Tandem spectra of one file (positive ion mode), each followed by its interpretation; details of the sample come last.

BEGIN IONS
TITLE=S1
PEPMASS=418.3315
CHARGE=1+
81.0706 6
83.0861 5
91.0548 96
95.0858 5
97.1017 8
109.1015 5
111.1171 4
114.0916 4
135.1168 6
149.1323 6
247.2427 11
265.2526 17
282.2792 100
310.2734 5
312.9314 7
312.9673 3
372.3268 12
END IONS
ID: Composition C26H44NO3+; not identified further. tR 8.7 min.
Peaks: 81.0706 = C6H9+; 83.0861 = C6H11+; 91.0548 = C7H7+; 95.0858 = C7H11+; 97.1017 = C7H13+; 109.1015 = C8H13+; 111.1171 = C8H15+; 114.0916 = C6H12NO+; 135.1168 = C10H15+; 149.1323 = C11H17+; 247.2427 = C18H31+; 265.2526 = C18H33O+; 282.2792 = C18H36NO+; 310.2734 = C19H36NO2+; 372.3268 = C25H42NO+ (loss of CH2O2)

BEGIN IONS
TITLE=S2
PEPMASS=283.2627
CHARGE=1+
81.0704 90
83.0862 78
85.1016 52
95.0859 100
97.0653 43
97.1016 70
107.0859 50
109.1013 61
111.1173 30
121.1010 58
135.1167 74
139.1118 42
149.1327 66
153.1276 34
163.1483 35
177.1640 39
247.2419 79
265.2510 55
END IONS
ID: Composition C18H35O2+; not identified further. tR 8.0 min.
Peaks: 81.0704 = C6H9+; 83.0862 = C6H11+; 85.1016 = C6H13+; 95.0859 = C7H11+; 97.0653 = C6H9O+; 97.1016 = C7H13+; 107.0859 = C8H11+; 109.1013 = C8H13+; 111.1173 = C8H15+; 121.1010 = C9H13+; 135.1167 = C10H15+; 139.1118 = C9H15O+; 149.1327 = C11H17+; 153.1276 = C10H17O+; 247.2419 = C18H31+ (loss of 2 H2O)

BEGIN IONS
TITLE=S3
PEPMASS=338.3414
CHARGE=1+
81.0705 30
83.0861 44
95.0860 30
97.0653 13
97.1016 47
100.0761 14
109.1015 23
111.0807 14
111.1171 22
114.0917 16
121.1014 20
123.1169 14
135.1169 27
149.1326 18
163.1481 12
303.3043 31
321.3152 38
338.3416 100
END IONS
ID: Likely formula C22H43NO ([M+H]+, ion C22H44NO+). Class: Fatty Acyls. tR 8.0 min.
Peaks: 81.0705 = C6H9+; 83.0861 = C6H11+; 95.0860 = C7H11+; 97.0653 = C6H9O+; 97.1016 = C7H13+; 100.0761 = C5H10NO+; 109.1015 = C8H13+; 111.0807 = C7H11O+; 111.1171 = C8H15+; 114.0917 = C6H12NO+; 121.1014 = C9H13+; 123.1169 = C9H15+; 135.1169 = C10H15+; 149.1326 = C11H17+; 163.1481 = C12H19+; 303.3043 = C22H39+ (loss of H2O + NH3); 321.3152 = C22H41O+ (loss of NH3); 338.3416 = precursor

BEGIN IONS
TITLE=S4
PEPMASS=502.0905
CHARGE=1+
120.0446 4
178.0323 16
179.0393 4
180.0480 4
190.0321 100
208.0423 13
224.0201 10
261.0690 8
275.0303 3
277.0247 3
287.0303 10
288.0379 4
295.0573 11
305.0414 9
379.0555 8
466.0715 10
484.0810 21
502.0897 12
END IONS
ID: Level 4: C20H14F2N7O7+. tR 8.0 min.
Peaks: 466.0715 = C20H10F2N7O5+ (loss of 2 H2O); 484.0810 = C20H12F2N7O6+ (loss of H2O); 502.0897 = precursor

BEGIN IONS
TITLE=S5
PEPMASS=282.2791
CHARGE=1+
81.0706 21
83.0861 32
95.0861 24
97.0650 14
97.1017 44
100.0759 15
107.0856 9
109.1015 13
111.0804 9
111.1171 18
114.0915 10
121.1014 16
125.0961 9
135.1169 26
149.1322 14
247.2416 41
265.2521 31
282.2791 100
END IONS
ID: Lipid FA 18:1 amide (C18H35NO, [M+H]+), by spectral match. Double-bond position and branching are not determined. May be an in-source fragment of S1. tR 8.6 min.
Peaks: 81.0706 = C6H9+; 83.0861 = C6H11+; 95.0861 = C7H11+; 97.1017 = C7H13+; 100.0759 = C5H10NO+; 107.0856 = C8H11+; 109.1015 = C8H13+; 111.1171 = C8H15+; 114.0915 = C6H12NO+; 121.1014 = C9H13+; 125.0961 = C8H13O+; 135.1169 = C10H15+; 149.1322 = C11H17+; 247.2416 = C18H31+ (loss of H2O + NH3); 265.2521 = C18H33O+ (loss of NH3); 282.2791 = precursor

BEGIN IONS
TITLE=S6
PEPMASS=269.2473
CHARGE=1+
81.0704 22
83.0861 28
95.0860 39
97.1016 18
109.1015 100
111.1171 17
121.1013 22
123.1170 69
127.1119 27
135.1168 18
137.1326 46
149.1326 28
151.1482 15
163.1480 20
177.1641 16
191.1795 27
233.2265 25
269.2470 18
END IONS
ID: Likely formula C17H32O2 ([M+H]+, ion C17H33O2+). tR 8.0 min.
Peaks: 81.0704 = C6H9+; 83.0861 = C6H11+; 95.0860 = C7H11+; 97.1016 = C7H13+; 109.1015 = C8H13+; 111.1171 = C8H15+; 121.1013 = C9H13+; 123.1170 = C9H15+; 127.1119 = C8H15O+; 135.1168 = C10H15+; 137.1326 = C10H17+; 151.1482 = C11H19+; 191.1795 = C14H23+ (loss of C3H10O2); 233.2265 = C17H29+ (loss of 2 H2O); 269.2470 = precursor

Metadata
Species: Escherichia coli
Mass spectrometer: Q Exactive
Strain: Nissle
Material: culture extract
Method: chelomics
Treatment: domoic acid
Project: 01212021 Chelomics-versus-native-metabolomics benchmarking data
Keywords: siderophore, benchmarking, metal-binding, domoic acid
